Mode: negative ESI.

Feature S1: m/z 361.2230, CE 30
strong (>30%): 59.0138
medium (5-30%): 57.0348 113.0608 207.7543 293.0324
The ion is C18H33O7-. Observed at 380 s.
Fragment ions: 57.0348 C3H5O-; 59.0138 C2H3O2-; 113.0608 C6H9O2-

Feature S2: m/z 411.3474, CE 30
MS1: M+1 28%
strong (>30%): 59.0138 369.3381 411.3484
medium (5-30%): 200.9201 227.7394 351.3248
The ion is C25H47O4-. Likely class: Fatty Acyls. Observed at 379 s.
Fragment ions: 59.0138 C2H3O2-; 369.3381 C23H45O3- (C2H2O lost); 411.3484 C25H47O4- precursor

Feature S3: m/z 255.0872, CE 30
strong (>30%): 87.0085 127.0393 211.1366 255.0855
The ion is C12H15O6-. Observed at 379 s.
Fragment ions: 87.0085 C3H3O3-; 127.0393 C6H7O3-; 255.0855 C12H15O6- precursor

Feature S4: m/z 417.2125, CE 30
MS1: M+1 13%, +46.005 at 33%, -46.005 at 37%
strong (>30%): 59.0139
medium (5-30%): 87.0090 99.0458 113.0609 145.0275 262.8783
The ion is C20H33O9-. Observed at 379 s.
Fragment ions: 59.0139 C2H3O2-; 87.0090 C3H3O3-; 99.0458 C5H7O2-; 113.0609 C6H9O2-

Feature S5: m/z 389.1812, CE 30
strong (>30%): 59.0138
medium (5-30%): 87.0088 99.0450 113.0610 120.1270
The ion is C18H29O9-. Observed at 378 s.
Fragment ions: 59.0138 C2H3O2-; 87.0088 C3H3O3-; 99.0450 C5H7O2-; 113.0610 C6H9O2-

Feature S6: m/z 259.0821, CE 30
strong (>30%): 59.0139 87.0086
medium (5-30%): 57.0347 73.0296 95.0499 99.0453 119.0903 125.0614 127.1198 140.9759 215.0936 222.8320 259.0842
The ion is C11H15O7-. Observed at 379 s.
Fragment ions: 57.0347 C3H5O-; 59.0139 C2H3O2-; 73.0296 C3H5O2-; 87.0086 C3H3O3-; 95.0499 C6H7O-; 99.0453 C5H7O2-; 125.0614 C7H9O2-; 259.0842 C11H15O7- precursor

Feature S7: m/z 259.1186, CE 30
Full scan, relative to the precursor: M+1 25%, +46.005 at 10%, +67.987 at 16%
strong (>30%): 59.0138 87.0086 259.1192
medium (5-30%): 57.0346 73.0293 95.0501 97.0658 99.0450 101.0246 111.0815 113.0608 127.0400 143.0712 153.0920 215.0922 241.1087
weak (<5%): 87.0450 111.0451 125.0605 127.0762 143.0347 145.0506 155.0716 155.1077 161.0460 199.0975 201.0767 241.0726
The ion is C12H19O6-. Observed at 377 s.
Fragment ions: 57.0346 C3H5O-; 59.0138 C2H3O2-; 73.0293 C3H5O2-; 87.0086 C3H3O3-; 87.0450 C4H7O2-; 95.0501 C6H7O-; 97.0658 C6H9O-; 99.0450 C5H7O2-; 101.0246 C4H5O3-; 111.0451 C6H7O2-; 111.0815 C7H11O-; 113.0608 C6H9O2-; 125.0605 C7H9O2-; 127.0400 C6H7O3-; 127.0762 C7H11O2-; 143.0347 C6H7O4-; 143.0712 C7H11O3-; 145.0506 C6H9O4-; 153.0920 C9H13O2-; 155.0716 C8H11O3-; 155.1077 C9H15O2-; 161.0460 C6H9O5- (C6H10O lost); 199.0975 C10H15O4- (C2H4O2 lost); 201.0767 C9H13O5- (C3H6O lost); 215.0922 C10H15O5- (C2H4O lost); 241.1087 C12H17O5- (H2O lost); 259.1192 C12H19O6- precursor

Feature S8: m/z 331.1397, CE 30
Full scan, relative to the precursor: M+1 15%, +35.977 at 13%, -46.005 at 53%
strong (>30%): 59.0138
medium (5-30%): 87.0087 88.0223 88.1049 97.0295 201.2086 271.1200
The ion is C15H23O8-. Observed at 379 s.
Fragment ions: 59.0138 C2H3O2-; 87.0087 C3H3O3-; 97.0295 C5H5O2-

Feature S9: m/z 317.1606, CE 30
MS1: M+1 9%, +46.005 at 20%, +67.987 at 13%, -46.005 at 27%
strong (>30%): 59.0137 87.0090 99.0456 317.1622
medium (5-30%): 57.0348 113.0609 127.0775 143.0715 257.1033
The ion is C15H25O7-. Observed at 379 s.
Fragment ions: 57.0348 C3H5O-; 59.0137 C2H3O2-; 87.0090 C3H3O3-; 99.0456 C5H7O2-; 113.0609 C6H9O2-; 143.0715 C7H11O3-; 257.1033 C12H17O6- (C3H8O lost); 317.1622 C15H25O7- precursor

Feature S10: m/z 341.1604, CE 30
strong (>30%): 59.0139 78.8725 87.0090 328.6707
The ion is C17H25O7-. Observed at 379 s.
Fragment ions: 59.0139 C2H3O2-; 87.0090 C3H3O3-

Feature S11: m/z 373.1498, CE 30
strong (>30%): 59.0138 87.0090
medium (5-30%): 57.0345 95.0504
The ion is C17H25O9-. Observed at 378 s.
Fragment ions: 57.0345 C3H5O-; 59.0138 C2H3O2-; 87.0090 C3H3O3-; 95.0504 C6H7O-

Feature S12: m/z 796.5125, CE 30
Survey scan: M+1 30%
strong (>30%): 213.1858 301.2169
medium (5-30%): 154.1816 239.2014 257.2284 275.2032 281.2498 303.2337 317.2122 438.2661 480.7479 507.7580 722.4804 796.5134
Fragments are those of a phosphatidylcholine. Mass fits PC 13:0_20:5, C41H72NO8P, as [M+CH3COO]-. Double-bond positions are not determined. Observed at 379 s.
Fragment ions: 213.1858 C13H25O2-; 239.2014 C15H27O2-; 257.2284 C19H29-; 301.2169 C20H29O2-; 303.2337 C20H31O2-; 317.2122 C20H29O3-; 796.5134 C43H75NO10P- precursor

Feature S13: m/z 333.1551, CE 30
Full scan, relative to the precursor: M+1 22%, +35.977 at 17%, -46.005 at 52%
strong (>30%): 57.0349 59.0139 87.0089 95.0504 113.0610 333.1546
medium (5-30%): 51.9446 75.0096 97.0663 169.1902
The ion is C15H25O8-. Observed at 379 s.
Fragment ions: 57.0349 C3H5O-; 59.0139 C2H3O2-; 75.0096 C2H3O3-; 87.0089 C3H3O3-; 95.0504 C6H7O-; 97.0663 C6H9O-; 113.0610 C6H9O2-; 333.1546 C15H25O8- precursor

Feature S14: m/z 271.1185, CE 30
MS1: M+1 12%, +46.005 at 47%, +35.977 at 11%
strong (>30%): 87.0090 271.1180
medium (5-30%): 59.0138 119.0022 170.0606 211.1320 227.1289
The ion is C13H19O6-. Observed at 377 s.
Fragment ions: 59.0138 C2H3O2-; 87.0090 C3H3O3-; 227.1289 C12H19O4- (CO2 lost); 271.1180 C13H19O6- precursor

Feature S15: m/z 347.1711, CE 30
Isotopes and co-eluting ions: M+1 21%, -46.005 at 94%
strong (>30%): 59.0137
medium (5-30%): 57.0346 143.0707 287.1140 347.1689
The ion is C16H27O8-. Observed at 377 s.
Fragment ions: 57.0346 C3H5O-; 59.0137 C2H3O2-; 143.0707 C7H11O3-; 287.1140 C13H19O7- (C3H8O lost); 347.1689 C16H27O8- precursor

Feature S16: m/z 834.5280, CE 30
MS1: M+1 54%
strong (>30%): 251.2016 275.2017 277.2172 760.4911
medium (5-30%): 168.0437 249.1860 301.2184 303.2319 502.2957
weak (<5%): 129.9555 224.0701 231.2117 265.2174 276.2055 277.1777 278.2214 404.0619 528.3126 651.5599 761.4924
Fragments are those of a phosphatidylcholine. Mass fits PC 18:3_18:4, C44H74NO8P, as [M+CH3COO]-. Chain lengths come from the fragments; sn-positions and double-bond positions are open. Observed at 380 s.
Fragment ions: 168.0437 C4H11NO4P-; 224.0701 C7H15NO5P-; 231.2117 C17H27-; 249.1860 C16H25O2-; 251.2016 C16H27O2-; 275.2017 C18H27O2-; 277.2172 C18H29O2-; 760.4911 C43H71NO8P- (C3H6O2 lost)

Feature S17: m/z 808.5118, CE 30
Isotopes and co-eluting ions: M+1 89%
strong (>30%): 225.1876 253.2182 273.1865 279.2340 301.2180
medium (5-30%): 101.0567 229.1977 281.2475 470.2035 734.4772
Lipid: PC 16:1_18:5 (C42H72NO8P, [M+CH3COO]-). Double-bond positions are not determined. Observed at 378 s.
Fragment ions: 253.2182 C16H29O2-; 273.1865 C18H25O2-; 301.2180 C20H29O2-; 734.4772 C41H69NO8P- (C3H6O2 lost)

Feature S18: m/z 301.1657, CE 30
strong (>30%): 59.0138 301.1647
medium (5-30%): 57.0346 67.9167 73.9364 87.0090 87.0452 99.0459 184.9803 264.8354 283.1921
The ion is C15H25O6-. Observed at 376 s.
Fragment ions: 57.0346 C3H5O-; 59.0138 C2H3O2-; 87.0090 C3H3O3-; 87.0452 C4H7O2-; 99.0459 C5H7O2-; 301.1647 C15H25O6- precursor

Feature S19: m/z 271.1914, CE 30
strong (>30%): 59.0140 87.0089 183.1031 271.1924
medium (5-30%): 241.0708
The ion is C15H27O4-. Observed at 377 s.
Fragment ions: 59.0140 C2H3O2-; 87.0089 C3H3O3-; 183.1031 C10H15O3- (C5H12O lost); 271.1924 C15H27O4- precursor

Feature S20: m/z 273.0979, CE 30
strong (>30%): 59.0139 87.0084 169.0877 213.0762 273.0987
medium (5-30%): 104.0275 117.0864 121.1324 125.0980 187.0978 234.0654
The ion is C12H17O7-. Observed at 377 s.
Fragment ions: 59.0139 C2H3O2-; 87.0084 C3H3O3-; 104.0275 C7H4O-•; 125.0980 C8H13O-; 169.0877 C9H13O3-; 187.0978 C9H15O4- (C3H2O3 lost); 213.0762 C10H13O5- (C2H4O2 lost); 273.0987 C12H17O7- precursor

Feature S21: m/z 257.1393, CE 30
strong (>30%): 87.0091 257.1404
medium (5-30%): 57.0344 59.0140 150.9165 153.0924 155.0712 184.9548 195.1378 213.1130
The ion is C13H21O5-. Observed at 378 s.
Fragment ions: 57.0344 C3H5O-; 59.0140 C2H3O2-; 87.0091 C3H3O3-; 153.0924 C9H13O2-; 155.0712 C8H11O3-; 213.1130 C11H17O4- (C2H4O lost); 257.1404 C13H21O5- precursor

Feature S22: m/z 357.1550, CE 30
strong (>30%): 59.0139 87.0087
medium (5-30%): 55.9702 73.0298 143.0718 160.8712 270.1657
The ion is C17H25O8-. Observed at 378 s.
Fragment ions: 59.0139 C2H3O2-; 73.0298 C3H5O2-; 87.0087 C3H3O3-; 143.0718 C7H11O3-

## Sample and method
Organism or sample type: Caenorhabditis elegans
Mass spectrometer: Thermo Orbitrap ID-X Tribrid
Method: negative mode lipidomics, C18
Medium: NGM plates with OP50, 51 mM NaCl
Genotype: wild type
Time: day 1 adult
Material: whole worms (day 1 adults)
Sample: sample source: C.Elegans tissue
Dataset: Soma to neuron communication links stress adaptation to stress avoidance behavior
